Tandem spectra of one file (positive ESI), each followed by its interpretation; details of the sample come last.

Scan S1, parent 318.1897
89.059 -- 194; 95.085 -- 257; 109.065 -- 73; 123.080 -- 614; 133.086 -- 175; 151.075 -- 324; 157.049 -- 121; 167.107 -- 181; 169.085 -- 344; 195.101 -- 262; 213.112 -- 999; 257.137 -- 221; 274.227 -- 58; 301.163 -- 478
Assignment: Ion C15H28NO6+, likely [M+NH4]+ of C15H24O6; structure open. (p = 0.86). RT 3.6 min.
Peak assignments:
- m/z 301.163 C15H25O6+ (loss of NH3)
- m/z 257.137 C13H21O5+ (loss of C2H7NO)
- m/z 213.112 C11H17O4+
- m/z 169.085 C9H13O3+
- m/z 167.107 C10H15O2+
- m/z 157.049 C7H9O4+
- m/z 151.075 C9H11O2+
- m/z 133.086 C6H13O3+
- m/z 123.080 C8H11O+
- m/z 109.065 C7H9O+
- m/z 95.085 C7H11+
- m/z 89.059 C4H9O2+

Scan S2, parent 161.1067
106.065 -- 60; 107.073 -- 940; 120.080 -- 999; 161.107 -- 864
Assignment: Ion formula C10H13N2+; adduct and structure open. Likely class: Organonitrogen compounds. (p = 1.00). RT 3.7 min.
Peak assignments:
- m/z 161.107 C10H13N2+ (precursor)
- m/z 120.080 C8H10N+ (loss of C2H3N)
- m/z 107.073 C7H9N+•
- m/z 106.065 C7H8N+ (loss of C3H5N)

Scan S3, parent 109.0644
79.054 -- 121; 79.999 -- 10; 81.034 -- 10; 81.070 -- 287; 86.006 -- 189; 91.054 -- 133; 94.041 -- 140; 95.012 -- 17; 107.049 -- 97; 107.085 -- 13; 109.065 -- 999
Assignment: Ion C7H9O+, likely [M+H]+ of C7H8O; structure open. (p = 1.00). RT 3.7 min.
Peak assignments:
- m/z 109.065 C7H9O+ (precursor)
- m/z 94.041 C6H6O+•
- m/z 91.054 C7H7+ (loss of H2O)
- m/z 81.070 C6H9+ (loss of CO)
- m/z 79.054 C6H7+ (loss of CH2O)
Ranked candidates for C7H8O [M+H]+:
- O-Cresol, Cc1ccccc1O, p=23%
- p-cresol, Cc1ccc(O)cc1, p=6%
- Cc1cccc(O)c1, p=4%
- not listed, p=67%

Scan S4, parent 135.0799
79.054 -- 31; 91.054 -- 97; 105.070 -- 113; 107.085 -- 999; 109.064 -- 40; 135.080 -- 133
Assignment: Ion formula C9H11O+; adduct and structure open. Likely class: Benzene and substituted derivatives. (p = 1.00). RT 3.7 min.
Peak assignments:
- m/z 135.080 C9H11O+ (precursor)
- m/z 109.064 C7H9O+ (loss of C2H2)
- m/z 107.085 C8H11+ (loss of CO)
- m/z 105.070 C8H9+ (loss of CH2O)
- m/z 91.054 C7H7+ (loss of C2H4O)

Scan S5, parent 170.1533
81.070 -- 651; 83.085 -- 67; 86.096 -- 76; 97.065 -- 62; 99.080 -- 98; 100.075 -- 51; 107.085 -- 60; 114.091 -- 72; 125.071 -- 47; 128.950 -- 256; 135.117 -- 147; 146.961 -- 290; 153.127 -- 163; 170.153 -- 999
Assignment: Ion formula C10H20NO+; adduct and structure open. (p = 0.99). RT 3.8 min.
Peak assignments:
- m/z 170.153 C10H20NO+ (precursor)
- m/z 153.127 C10H17O+ (loss of NH3)
- m/z 135.117 C10H15+ (loss of H2O + NH3)
- m/z 114.091 C6H12NO+ (loss of C4H8)
- m/z 107.085 C8H11+ (loss of C2H9NO)
- m/z 100.075 C5H10NO+ (loss of C5H10)
- m/z 99.080 C6H11O+ (loss of C4H9N)
- m/z 97.065 C6H9O+ (loss of C4H11N)
- m/z 86.096 C5H12N+ (loss of C5H8O)
- m/z 83.085 C6H11+ (loss of C4H9NO)
- m/z 81.070 C6H9+ (loss of C4H11NO)

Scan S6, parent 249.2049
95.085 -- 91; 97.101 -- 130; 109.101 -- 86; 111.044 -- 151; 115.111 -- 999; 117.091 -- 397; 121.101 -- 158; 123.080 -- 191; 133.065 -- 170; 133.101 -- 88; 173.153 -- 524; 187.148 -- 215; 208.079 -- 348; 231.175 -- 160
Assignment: Ion C13H29O4+, likely [M+H]+ of C13H28O4; structure open. (p = 0.95). RT 3.8 min.
Peak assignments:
- m/z 173.153 C10H21O2+ (loss of C3H8O2)
- m/z 133.101 C10H13+
- m/z 123.080 C8H11O+
- m/z 121.101 C9H13+
- m/z 117.091 C6H13O2+
- m/z 115.111 C7H15O+
- m/z 109.101 C8H13+
- m/z 97.101 C7H13+
- m/z 95.085 C7H11+
Ranked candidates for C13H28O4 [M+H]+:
- Tri(propylene glycol) butyl ether, CCCCOCC(C)OCC(C)OCC(C)O, p=18%
- 2-[2-(2-butoxypropoxy)propoxy]propan-1-ol, CCCCOC(C)COC(C)COC(C)CO, p=5%
- 3-[3-(3-butoxypropoxy)propoxy]propan-1-ol, CCCCOCCCOCCCOCCCO, p=4%
- not listed, p=73%

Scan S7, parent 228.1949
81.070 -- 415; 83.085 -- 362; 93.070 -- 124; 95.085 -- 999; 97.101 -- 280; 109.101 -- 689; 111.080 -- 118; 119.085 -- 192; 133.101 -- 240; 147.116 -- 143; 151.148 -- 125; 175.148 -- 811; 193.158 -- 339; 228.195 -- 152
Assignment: Ion formula C13H26NO2+; adduct and structure open. Likely class: Fatty Acyls. (p = 1.00). RT 3.8 min.
Peak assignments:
- m/z 228.195 C13H26NO2+ (precursor)
- m/z 193.158 C13H21O+ (loss of H2O + NH3)
- m/z 175.148 C13H19+ (loss of 2 H2O + NH3)
- m/z 151.148 C11H19+ (loss of C2H7NO2)
- m/z 147.116 C11H15+ (loss of C2H11NO2)
- m/z 133.101 C10H13+ (loss of C3H13NO2)
- m/z 119.085 C9H11+
- m/z 111.080 C7H11O+
- m/z 109.101 C8H13+
- m/z 97.101 C7H13+
- m/z 95.085 C7H11+
- m/z 93.070 C7H9+
- m/z 83.085 C6H11+
- m/z 81.070 C6H9+

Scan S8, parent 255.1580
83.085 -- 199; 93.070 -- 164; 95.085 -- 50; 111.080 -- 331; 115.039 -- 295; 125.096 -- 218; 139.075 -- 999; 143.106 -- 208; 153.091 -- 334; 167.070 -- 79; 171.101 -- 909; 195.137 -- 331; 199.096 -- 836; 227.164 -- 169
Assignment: Ion formula C14H23O4+; adduct and structure open. (p = 0.93). RT 3.8 min.
Peak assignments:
- m/z 227.164 C13H23O3+ (loss of CO)
- m/z 199.096 C10H15O4+ (loss of C4H8)
- m/z 195.137 C12H19O2+ (loss of C2H4O2)
- m/z 171.101 C9H15O3+ (loss of C5H8O)
- m/z 167.070 C9H11O3+ (loss of C5H12O)
- m/z 153.091 C9H13O2+
- m/z 143.106 C8H15O2+
- m/z 139.075 C8H11O2+
- m/z 125.096 C8H13O+
- m/z 115.039 C5H7O3+
- m/z 111.080 C7H11O+
- m/z 95.085 C7H11+
- m/z 93.070 C7H9+
- m/z 83.085 C6H11+

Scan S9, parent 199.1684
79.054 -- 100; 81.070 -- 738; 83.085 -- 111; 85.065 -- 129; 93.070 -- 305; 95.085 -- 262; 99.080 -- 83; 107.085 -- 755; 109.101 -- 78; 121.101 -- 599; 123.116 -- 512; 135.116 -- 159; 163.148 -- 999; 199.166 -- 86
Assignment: Ion formula C12H23O2+; adduct and structure open. (p = 1.00). RT 3.9 min.
Peak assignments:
- m/z 163.148 C12H19+ (loss of 2 H2O)
- m/z 135.116 C10H15+ (loss of C2H8O2)
- m/z 123.116 C9H15+ (loss of C3H8O2)
- m/z 121.101 C9H13+ (loss of C3H10O2)
- m/z 109.101 C8H13+ (loss of C4H10O2)
- m/z 107.085 C8H11+ (loss of C4H12O2)
- m/z 99.080 C6H11O+
- m/z 95.085 C7H11+
- m/z 93.070 C7H9+
- m/z 85.065 C5H9O+
- m/z 83.085 C6H11+
- m/z 81.070 C6H9+
- m/z 79.054 C6H7+

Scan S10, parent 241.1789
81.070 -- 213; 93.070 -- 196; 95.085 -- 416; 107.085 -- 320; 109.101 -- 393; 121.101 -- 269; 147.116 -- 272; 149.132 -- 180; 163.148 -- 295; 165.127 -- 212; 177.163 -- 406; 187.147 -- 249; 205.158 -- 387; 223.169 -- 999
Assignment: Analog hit: FA 18:2;O | [M+H]+ | delta -56.0626 | -C4H8. That gives C14H24O3 ([M+H]+). Most simply C4H8 fewer (shorter chain), position undetermined. The formula is firmer than the structure. RT 3.9 min.
Peak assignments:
- m/z 223.169 C14H23O2+ (loss of H2O)
- m/z 205.158 C14H21O+ (loss of 2 H2O)
- m/z 187.147 C14H19+ (loss of 3 H2O)
- m/z 177.163 C13H21+ (loss of CH2O2 + H2O)
- m/z 165.127 C11H17O+ (loss of C3H8O2)
- m/z 163.148 C12H19+ (loss of C2H6O3)
- m/z 149.132 C11H17+ (loss of C3H8O3)
- m/z 147.116 C11H15+ (loss of C3H10O3)
- m/z 121.101 C9H13+
- m/z 109.101 C8H13+
- m/z 107.085 C8H11+
- m/z 95.085 C7H11+
- m/z 93.070 C7H9+
- m/z 81.070 C6H9+

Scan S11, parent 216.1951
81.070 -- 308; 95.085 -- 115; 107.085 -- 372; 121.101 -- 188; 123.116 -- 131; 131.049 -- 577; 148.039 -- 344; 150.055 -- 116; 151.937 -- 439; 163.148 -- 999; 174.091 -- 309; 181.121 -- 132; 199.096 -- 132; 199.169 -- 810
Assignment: Ion formula C12H26NO2+; adduct and structure open. (p = 0.99). RT 3.9 min.
Peak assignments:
- m/z 199.169 C12H23O2+ (loss of NH3)
- m/z 163.148 C12H19+ (loss of 2 H2O + NH3)
- m/z 123.116 C9H15+ (loss of C3H11NO2)
- m/z 121.101 C9H13+ (loss of C3H13NO2)
- m/z 107.085 C8H11+
- m/z 95.085 C7H11+
- m/z 81.070 C6H9+
Ranked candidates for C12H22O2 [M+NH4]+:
- gamma-Dodecalactone, CCCCCCCCC1CCC(=O)O1, p=26%
- 5-pentyl-3-propyloxolan-2-one, CCCCCC1CC(CCC)C(=O)O1, p=7%
- 7-Hexyloxepan-2-one, CCCCCCC1CCCCC(=O)O1, p=6%
- 5-Dodecanolide, CCCCCCCC1CCCC(=O)O1, p=4%
- not listed, p=57%

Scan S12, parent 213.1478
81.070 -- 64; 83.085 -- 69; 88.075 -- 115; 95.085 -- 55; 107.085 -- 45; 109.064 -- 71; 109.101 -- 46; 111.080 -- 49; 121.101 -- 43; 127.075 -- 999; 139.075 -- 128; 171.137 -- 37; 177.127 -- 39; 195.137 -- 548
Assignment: Ion formula C12H21O3+; adduct and structure open. (p = 1.00). RT 4.0 min.
Peak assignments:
- m/z 195.137 C12H19O2+ (loss of H2O)
- m/z 139.075 C8H11O2+ (loss of C4H10O)
- m/z 127.075 C7H11O2+ (loss of C5H10O)
- m/z 121.101 C9H13+ (loss of C3H8O3)
- m/z 111.080 C7H11O+
- m/z 109.101 C8H13+
- m/z 109.064 C7H9O+
- m/z 107.085 C8H11+
- m/z 95.085 C7H11+
- m/z 83.085 C6H11+
- m/z 81.070 C6H9+

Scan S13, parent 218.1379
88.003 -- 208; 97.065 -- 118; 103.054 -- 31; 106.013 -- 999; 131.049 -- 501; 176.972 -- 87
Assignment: Ion formula C10H20NO4+; adduct and structure open. (p = 0.99). RT 4.0 min.
Peak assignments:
- m/z 106.013 C2H4NO4+
- m/z 97.065 C6H9O+
- m/z 88.003 C2H2NO3+

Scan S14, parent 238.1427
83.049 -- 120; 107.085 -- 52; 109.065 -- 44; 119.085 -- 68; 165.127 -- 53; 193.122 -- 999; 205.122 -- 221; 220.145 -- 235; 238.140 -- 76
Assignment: Ion formula C13H20NO3+; adduct and structure open. (p = 0.96). RT 4.1 min.
Peak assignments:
- m/z 193.122 C12H17O2+ (loss of CH3NO)
- m/z 165.127 C11H17O+ (loss of C2H3NO2)
- m/z 119.085 C9H11+
- m/z 109.065 C7H9O+
- m/z 107.085 C8H11+
- m/z 83.049 C5H7O+

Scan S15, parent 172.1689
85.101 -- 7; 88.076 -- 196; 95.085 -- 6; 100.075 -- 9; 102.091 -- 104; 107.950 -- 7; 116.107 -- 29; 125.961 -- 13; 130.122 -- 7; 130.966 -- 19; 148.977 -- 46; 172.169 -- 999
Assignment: Ion C10H22NO+, likely [M+H]+ of C10H21NO; structure open. (p = 0.99). RT 4.1 min.
Peak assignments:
- m/z 172.169 C10H22NO+ (precursor)
- m/z 116.107 C6H14NO+ (loss of C4H8)
- m/z 102.091 C5H12NO+ (loss of C5H10)
- m/z 100.075 C5H10NO+ (loss of C5H12)
- m/z 88.076 C4H10NO+ (loss of C6H12)
Ranked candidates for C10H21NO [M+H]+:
- Decanamide, CCCCCCCCCC(N)=O, p=12%
- N,N-Dimethyloctanamide, CCCCCCCC(=O)N(C)C, p=7%
- not listed, p=81%

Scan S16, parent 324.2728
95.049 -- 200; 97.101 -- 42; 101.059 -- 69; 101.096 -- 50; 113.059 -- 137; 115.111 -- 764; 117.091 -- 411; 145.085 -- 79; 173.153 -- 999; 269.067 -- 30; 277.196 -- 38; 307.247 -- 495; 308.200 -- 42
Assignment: Ion C16H38NO5+, likely [M+NH4]+ of C16H34O5; structure open. Likely class: Organooxygen compounds. (p = 0.97). RT 4.2 min.
Peak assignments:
- m/z 307.247 C16H35O5+ (loss of NH3)
- m/z 173.153 C10H21O2+
- m/z 145.085 C7H13O3+
- m/z 117.091 C6H13O2+
- m/z 115.111 C7H15O+
- m/z 113.059 C6H9O2+
- m/z 101.096 C6H13O+
- m/z 101.059 C5H9O2+
- m/z 97.101 C7H13+
- m/z 95.049 C6H7O+
Ranked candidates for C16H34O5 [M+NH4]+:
- CCCCOCC(C)OCC(C)OCC(C)OCC(C)O, p=45%
- 3-[3-[3-(3-butoxypropoxy)propoxy]propoxy]propan-1-ol, CCCCOCCCOCCCOCCCOCCCO, p=16%
- 2-[2-[2-(2-butoxypropoxy)propoxy]propoxy]propan-1-ol, CCCCOC(C)COC(C)COC(C)COC(C)CO, p=4%
- not listed, p=35%

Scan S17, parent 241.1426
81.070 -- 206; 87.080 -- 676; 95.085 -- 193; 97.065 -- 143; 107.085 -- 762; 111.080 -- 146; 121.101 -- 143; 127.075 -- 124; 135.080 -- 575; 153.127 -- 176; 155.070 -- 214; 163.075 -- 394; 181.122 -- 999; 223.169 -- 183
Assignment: Ion formula C13H21O4+; adduct and structure open. (p = 0.93). RT 4.3 min.
Peak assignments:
- m/z 181.122 C11H17O2+ (loss of C2H4O2)
- m/z 163.075 C10H11O2+ (loss of C3H10O2)
- m/z 155.070 C8H11O3+ (loss of C5H10O)
- m/z 153.127 C10H17O+ (loss of C3H4O3)
- m/z 135.080 C9H11O+
- m/z 127.075 C7H11O2+
- m/z 121.101 C9H13+
- m/z 111.080 C7H11O+
- m/z 107.085 C8H11+
- m/z 97.065 C6H9O+
- m/z 95.085 C7H11+
- m/z 87.080 C5H11O+
- m/z 81.070 C6H9+
Ranked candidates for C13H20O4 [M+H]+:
- CCOC(=O)C(C)=CC1C(C(=O)OC)C1(C)C, p=7%
- CCOC(=O)C1C(C=C(C)C(=O)OC)C1(C)C, p=5%
- not listed, p=88%

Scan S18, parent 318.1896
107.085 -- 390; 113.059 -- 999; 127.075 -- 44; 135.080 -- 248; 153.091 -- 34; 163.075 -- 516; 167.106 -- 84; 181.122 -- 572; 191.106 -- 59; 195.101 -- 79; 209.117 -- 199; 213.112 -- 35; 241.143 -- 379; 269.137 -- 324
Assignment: Ion C15H28NO6+, likely [M+NH4]+ of C15H24O6; structure open. (p = 0.98). RT 4.3 min.
Peak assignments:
- m/z 269.137 C14H21O5+ (loss of CH7NO)
- m/z 241.143 C13H21O4+ (loss of C2H7NO2)
- m/z 209.117 C12H17O3+
- m/z 191.106 C12H15O2+
- m/z 181.122 C11H17O2+
- m/z 167.106 C10H15O2+
- m/z 163.075 C10H11O2+
- m/z 135.080 C9H11O+
- m/z 127.075 C7H11O2+
- m/z 113.059 C6H9O2+
- m/z 107.085 C8H11+

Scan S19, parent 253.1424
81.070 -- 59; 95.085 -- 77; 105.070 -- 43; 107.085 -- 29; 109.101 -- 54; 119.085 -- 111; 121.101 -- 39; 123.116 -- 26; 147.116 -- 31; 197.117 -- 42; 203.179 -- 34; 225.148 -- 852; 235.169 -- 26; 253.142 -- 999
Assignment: Ion C14H21O4+, likely [M+H]+ of C14H20O4; structure open. (p = 0.89). RT 4.3 min.
Peak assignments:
- m/z 253.142 C14H21O4+ (precursor)
- m/z 225.148 C13H21O3+ (loss of CO)
- m/z 197.117 C11H17O3+ (loss of C3H4O)
- m/z 121.101 C9H13+
- m/z 119.085 C9H11+
- m/z 109.101 C8H13+
- m/z 105.070 C8H9+
- m/z 95.085 C7H11+
- m/z 81.070 C6H9+

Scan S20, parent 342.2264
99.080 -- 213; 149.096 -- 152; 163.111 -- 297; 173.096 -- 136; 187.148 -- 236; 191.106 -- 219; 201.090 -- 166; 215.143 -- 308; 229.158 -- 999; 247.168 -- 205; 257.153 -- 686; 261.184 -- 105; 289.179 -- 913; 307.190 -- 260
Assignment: Ion C18H32NO5+, likely [M+NH4]+ of C18H28O5; structure open. (p = 0.98). RT 4.4 min.
Peak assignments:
- m/z 307.190 C18H27O4+ (loss of H2O + NH3)
- m/z 289.179 C18H25O3+ (loss of 2 H2O + NH3)
- m/z 261.184 C17H25O2+ (loss of CH7NO3)
- m/z 257.153 C17H21O2+ (loss of CH11NO3)
- m/z 247.168 C16H23O2+ (loss of C2H9NO3)
- m/z 229.158 C16H21O+
- m/z 215.143 C15H19O+
- m/z 187.148 C14H19+
- m/z 173.096 C12H13O+
- m/z 163.111 C11H15O+
- m/z 149.096 C10H13O+
- m/z 99.080 C6H11O+
Ranked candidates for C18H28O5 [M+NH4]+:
- CC=C(C)C1CC=C(C)C(O)CC(=O)CC(OC)C(C)C(=O)O1, p=12%
- not listed, p=88%

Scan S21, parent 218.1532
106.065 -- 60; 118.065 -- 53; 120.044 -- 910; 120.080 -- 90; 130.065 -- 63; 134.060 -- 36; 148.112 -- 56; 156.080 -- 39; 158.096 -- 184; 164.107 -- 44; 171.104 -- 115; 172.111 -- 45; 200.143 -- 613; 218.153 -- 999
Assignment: Ion C14H20NO+, likely [M+H]+ of C14H19NO; structure open. (p = 0.75). RT 4.4 min.
Peak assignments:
- m/z 218.153 C14H20NO+ (precursor)
- m/z 200.143 C14H18N+ (loss of H2O)
- m/z 172.111 C12H14N+ (loss of C2H6O)
- m/z 171.104 C12H13N+•
- m/z 164.107 C10H14NO+ (loss of C4H6)
- m/z 158.096 C11H12N+ (loss of C3H8O)
- m/z 156.080 C11H10N+ (loss of C3H10O)
- m/z 148.112 C10H14N+ (loss of C4H6O)
- m/z 130.065 C9H8N+ (loss of C5H12O)
- m/z 120.080 C8H10N+ (loss of C6H10O)
- m/z 120.044 C7H6NO+ (loss of C7H14)
- m/z 118.065 C8H8N+
- m/z 106.065 C7H8N+

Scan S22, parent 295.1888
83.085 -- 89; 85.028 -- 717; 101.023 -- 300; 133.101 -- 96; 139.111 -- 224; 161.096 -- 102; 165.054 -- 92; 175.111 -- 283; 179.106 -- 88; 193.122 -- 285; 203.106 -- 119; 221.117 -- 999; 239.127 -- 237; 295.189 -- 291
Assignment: Ion formula C17H27O4+; adduct and structure open. (p = 0.99). RT 4.4 min.
Peak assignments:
- m/z 295.189 C17H27O4+ (precursor)
- m/z 239.127 C13H19O4+ (loss of C4H8)
- m/z 221.117 C13H17O3+ (loss of C4H10O)
- m/z 193.122 C12H17O2+
- m/z 179.106 C11H15O2+
- m/z 175.111 C12H15O+
- m/z 165.054 C9H9O3+
- m/z 161.096 C11H13O+
- m/z 139.111 C9H15O+
- m/z 133.101 C10H13+
- m/z 101.023 C4H5O3+
- m/z 85.028 C4H5O2+
- m/z 83.085 C6H11+

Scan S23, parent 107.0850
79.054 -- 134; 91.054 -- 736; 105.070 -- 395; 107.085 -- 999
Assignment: Ion formula C8H11+; adduct and structure open. (p = 1.00). RT 4.5 min.
Peak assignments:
- m/z 107.085 C8H11+ (precursor)
- m/z 91.054 C7H7+ (loss of CH4)
- m/z 79.054 C6H7+ (loss of C2H4)
Ranked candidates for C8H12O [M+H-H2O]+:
- 2,5-dimethylcyclohexa-2,4-dien-1-ol, CC1=CC=C(C)C(O)C1, p=7%
- 1,5-dimethylcyclohexa-2,4-dien-1-ol, CC1=CC=CC(C)(O)C1, p=6%
- 1,4-dimethylcyclohexa-2,4-dien-1-ol, CC1=CCC(C)(O)C=C1, p=5%
- not listed, p=82%

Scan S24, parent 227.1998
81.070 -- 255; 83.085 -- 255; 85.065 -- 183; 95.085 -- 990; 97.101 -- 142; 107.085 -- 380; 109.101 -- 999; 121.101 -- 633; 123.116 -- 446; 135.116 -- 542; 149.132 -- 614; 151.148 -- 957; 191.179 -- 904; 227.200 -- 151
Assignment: Ion formula C14H27O2+; adduct and structure open. (p = 1.00). RT 4.5 min.
Peak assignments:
- m/z 227.200 C14H27O2+ (precursor)
- m/z 191.179 C14H23+ (loss of 2 H2O)
- m/z 151.148 C11H19+ (loss of C3H8O2)
- m/z 149.132 C11H17+ (loss of C3H10O2)
- m/z 123.116 C9H15+
- m/z 121.101 C9H13+
- m/z 109.101 C8H13+
- m/z 107.085 C8H11+
- m/z 97.101 C7H13+
- m/z 95.085 C7H11+
- m/z 85.065 C5H9O+
- m/z 83.085 C6H11+
- m/z 81.070 C6H9+

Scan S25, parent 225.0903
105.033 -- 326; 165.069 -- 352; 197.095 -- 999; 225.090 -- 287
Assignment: Ion formula C15H13O2+; adduct and structure open. (p = 1.00). RT 4.6 min.
Peak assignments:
- m/z 225.090 C15H13O2+ (precursor)
- m/z 197.095 C14H13O+ (loss of CO)
- m/z 165.069 C13H9+ (loss of C2H4O2)
- m/z 105.033 C7H5O+

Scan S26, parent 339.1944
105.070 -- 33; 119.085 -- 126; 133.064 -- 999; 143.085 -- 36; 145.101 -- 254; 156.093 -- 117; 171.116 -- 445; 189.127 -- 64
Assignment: Ion formula C22H27O3+; adduct and structure open. Likely class: Benzene and substituted derivatives. (p = 1.00). RT 4.6 min.
Peak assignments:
- m/z 189.127 C13H17O+
- m/z 171.116 C13H15+
- m/z 156.093 C12H12+•
- m/z 145.101 C11H13+
- m/z 133.064 C9H9O+
- m/z 119.085 C9H11+

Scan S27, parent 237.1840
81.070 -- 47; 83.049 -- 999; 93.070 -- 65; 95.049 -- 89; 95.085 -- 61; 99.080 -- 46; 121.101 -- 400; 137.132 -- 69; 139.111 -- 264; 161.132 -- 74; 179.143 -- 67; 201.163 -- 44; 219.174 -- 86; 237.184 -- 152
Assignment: Ion C15H25O2+, likely [M+H]+ of C15H24O2; structure open. (p = 0.91). RT 4.7 min.
Peak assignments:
- m/z 237.184 C15H25O2+ (precursor)
- m/z 219.174 C15H23O+ (loss of H2O)
- m/z 201.163 C15H21+ (loss of 2 H2O)
- m/z 179.143 C12H19O+ (loss of C3H6O)
- m/z 161.132 C12H17+ (loss of C3H8O2)
- m/z 139.111 C9H15O+ (loss of C6H10O)
- m/z 137.132 C10H17+
- m/z 121.101 C9H13+
- m/z 99.080 C6H11O+
- m/z 95.085 C7H11+
- m/z 95.049 C6H7O+
- m/z 93.070 C7H9+
- m/z 83.049 C5H7O+
- m/z 81.070 C6H9+

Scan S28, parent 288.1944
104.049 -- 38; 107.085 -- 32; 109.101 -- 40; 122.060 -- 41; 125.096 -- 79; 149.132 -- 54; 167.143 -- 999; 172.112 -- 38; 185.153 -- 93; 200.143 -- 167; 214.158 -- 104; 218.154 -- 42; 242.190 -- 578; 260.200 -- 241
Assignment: Ion formula C18H26NO2+; adduct and structure open. (p = 0.99). RT 4.7 min.
Peak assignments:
- m/z 260.200 C17H26NO+ (loss of CO)
- m/z 242.190 C17H24N+ (loss of CH2O2)
- m/z 218.154 C14H20NO+ (loss of C4H6O)
- m/z 214.158 C15H20N+ (loss of C3H6O2)
- m/z 200.143 C14H18N+ (loss of C4H8O2)
- m/z 185.153 C11H21O2+
- m/z 167.143 C11H19O+
- m/z 149.132 C11H17+
- m/z 125.096 C8H13O+
- m/z 122.060 C7H8NO+
- m/z 109.101 C8H13+

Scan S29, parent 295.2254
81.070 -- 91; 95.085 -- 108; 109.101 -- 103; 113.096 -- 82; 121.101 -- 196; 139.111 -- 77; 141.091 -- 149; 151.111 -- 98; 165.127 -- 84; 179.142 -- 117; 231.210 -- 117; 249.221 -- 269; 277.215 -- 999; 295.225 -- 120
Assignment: Ion C18H31O3+, likely [M+H]+ of C18H30O3; structure open. (p = 0.87). RT 4.8 min.
Peak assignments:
- m/z 295.225 C18H31O3+ (precursor)
- m/z 277.215 C18H29O2+ (loss of H2O)
- m/z 249.221 C17H29O+ (loss of CH2O2)
- m/z 231.210 C17H27+ (loss of CH2O2 + H2O)
- m/z 179.142 C12H19O+
- m/z 165.127 C11H17O+
- m/z 151.111 C10H15O+
- m/z 141.091 C8H13O2+
- m/z 139.111 C9H15O+
- m/z 121.101 C9H13+
- m/z 113.096 C7H13O+
- m/z 109.101 C8H13+
- m/z 95.085 C7H11+
- m/z 81.070 C6H9+
Ranked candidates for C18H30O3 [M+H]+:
- 13-(3-oxocyclopenten-1-yl)tridecanoic acid, O=C(O)CCCCCCCCCCCCC1=CC(=O)CC1, p=8%
- CCCCCC1=C(CCCCCCCC(=O)O)CCC1=O (in silico), p=4%
- 8-((1R,5S)-2-oxo-5-pentylcyclopent-3-en-1-yl)octanoic acid, CCCCCC1C=CC(=O)C1CCCCCCCC(=O)O, p=4%
- not listed, p=84%

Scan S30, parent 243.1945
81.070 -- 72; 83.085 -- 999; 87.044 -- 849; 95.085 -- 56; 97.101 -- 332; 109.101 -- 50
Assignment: Ion formula C14H27O3+; adduct and structure open. (p = 1.00). RT 4.9 min.
Peak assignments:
- m/z 109.101 C8H13+
- m/z 97.101 C7H13+
- m/z 95.085 C7H11+
- m/z 87.044 C4H7O2+
- m/z 83.085 C6H11+
- m/z 81.070 C6H9+

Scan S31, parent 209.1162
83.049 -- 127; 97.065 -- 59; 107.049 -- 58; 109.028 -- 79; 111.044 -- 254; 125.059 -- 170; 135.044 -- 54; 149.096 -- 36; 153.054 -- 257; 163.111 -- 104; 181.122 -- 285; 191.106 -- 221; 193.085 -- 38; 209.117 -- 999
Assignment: Ion formula C12H17O3+; adduct and structure open. (p = 0.99). RT 4.9 min.
Peak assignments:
- m/z 209.117 C12H17O3+ (precursor)
- m/z 193.085 C11H13O3+ (loss of CH4)
- m/z 191.106 C12H15O2+ (loss of H2O)
- m/z 181.122 C11H17O2+ (loss of CO)
- m/z 163.111 C11H15O+ (loss of CH2O2)
- m/z 153.054 C8H9O3+ (loss of C4H8)
- m/z 149.096 C10H13O+ (loss of C2H4O2)
- m/z 135.044 C8H7O2+ (loss of C4H10O)
- m/z 125.059 C7H9O2+ (loss of C5H8O)
- m/z 111.044 C6H7O2+ (loss of C6H10O)
- m/z 109.028 C6H5O2+
- m/z 107.049 C7H7O+
- m/z 97.065 C6H9O+
- m/z 83.049 C5H7O+

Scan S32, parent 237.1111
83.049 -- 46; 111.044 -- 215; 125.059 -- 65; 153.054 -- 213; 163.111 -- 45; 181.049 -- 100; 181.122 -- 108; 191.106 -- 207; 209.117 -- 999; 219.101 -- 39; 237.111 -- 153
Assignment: Ion formula C13H17O4+; adduct and structure open. (p = 0.99). RT 4.9 min.
Peak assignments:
- m/z 237.111 C13H17O4+ (precursor)
- m/z 209.117 C12H17O3+ (loss of CO)
- m/z 191.106 C12H15O2+ (loss of CH2O2)
- m/z 181.122 C11H17O2+ (loss of C2O2)
- m/z 181.049 C9H9O4+ (loss of C4H8)
- m/z 163.111 C11H15O+ (loss of C2H2O3)
- m/z 153.054 C8H9O3+ (loss of C5H8O)
- m/z 125.059 C7H9O2+
- m/z 111.044 C6H7O2+
- m/z 83.049 C5H7O+

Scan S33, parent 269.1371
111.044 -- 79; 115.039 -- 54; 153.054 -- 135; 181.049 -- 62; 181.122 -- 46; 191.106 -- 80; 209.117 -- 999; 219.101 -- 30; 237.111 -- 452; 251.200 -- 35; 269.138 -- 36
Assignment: Ion formula C14H21O5+; adduct and structure open. (p = 1.00). RT 4.9 min.
Peak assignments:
- m/z 269.138 C14H21O5+ (precursor)
- m/z 237.111 C13H17O4+ (loss of CH4O)
- m/z 209.117 C12H17O3+ (loss of C2H4O2)
- m/z 191.106 C12H15O2+ (loss of C2H6O3)
- m/z 181.122 C11H17O2+ (loss of C3H4O3)
- m/z 181.049 C9H9O4+ (loss of C5H12O)
- m/z 153.054 C8H9O3+
- m/z 115.039 C5H7O3+
- m/z 111.044 C6H7O2+

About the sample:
Organism or sample type: Homo sapiens
Mass spectrometer: Q Exactive
Study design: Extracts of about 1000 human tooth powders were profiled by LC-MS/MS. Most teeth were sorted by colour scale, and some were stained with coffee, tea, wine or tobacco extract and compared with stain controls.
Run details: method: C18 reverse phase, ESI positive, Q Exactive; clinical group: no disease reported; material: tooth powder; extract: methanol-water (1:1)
Dataset: phase2 1000 teeth
